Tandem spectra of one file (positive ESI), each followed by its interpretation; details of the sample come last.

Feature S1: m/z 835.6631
# >30%
184.073
# 5-30%
146.978 185.073 207.996 [C3H8NNaO6P+] 361.269 577.520 651.542 652.597 653.605 747.493 776.594 777.596 835.659 [precursor]
# <5%
653.553 654.619 748.495 768.485 773.504 778.603 [C44H86NNaO6P+ (loss of C3H7N)]
-> Ion formula C47H93N2NaO6P+; adduct and structure open. tR 13.2 min.

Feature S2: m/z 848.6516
# >30%
184.072
# 5-30%
193.197 808.013 846.653 848.644 [precursor]
# <5%
127.148 [C9H19+] 162.954 195.109 210.078 255.098 731.495 789.498 789.564 845.638
-> Level 3: PC O-42:6 | C50H90NO7P | [M+H]+. Sum composition; the individual chains are not resolved. tR 12.6 min.

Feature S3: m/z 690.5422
# >30%
184.072
# 5-30%
184.109 [C6H19NO3P+] 185.072 309.159 [C17H26O3P+] 318.208 319.166 343.169 501.417 531.438 688.434 690.543 [precursor]
# <5%
285.283 345.200 [C14H34O7P+] 365.195 391.214 450.297 [C22H45NO6P+] 480.360 577.366 581.419 587.525 687.419
-> [M+H]+ of PC O-30:1, C38H76NO7P (rule-based lipid annotation). tR 12.7 min.

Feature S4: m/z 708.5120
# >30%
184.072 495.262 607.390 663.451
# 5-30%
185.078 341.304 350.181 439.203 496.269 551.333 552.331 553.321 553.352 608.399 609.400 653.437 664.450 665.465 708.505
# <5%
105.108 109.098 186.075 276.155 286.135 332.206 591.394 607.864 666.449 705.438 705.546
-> Unassigned. tR 12.9 min.

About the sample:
Organism or sample type: Homo sapiens
Acquired on: maXis
Study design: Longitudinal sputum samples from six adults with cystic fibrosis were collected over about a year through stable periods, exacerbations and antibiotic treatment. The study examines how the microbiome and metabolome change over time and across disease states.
Material: sputum
Extract: ethyl acetate and methanol
Method: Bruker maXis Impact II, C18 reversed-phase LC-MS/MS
Clinical group: cystic fibrosis
Study: Longitudinal CF Sputum Samples
Keywords: Cystic Fibrosis
Repository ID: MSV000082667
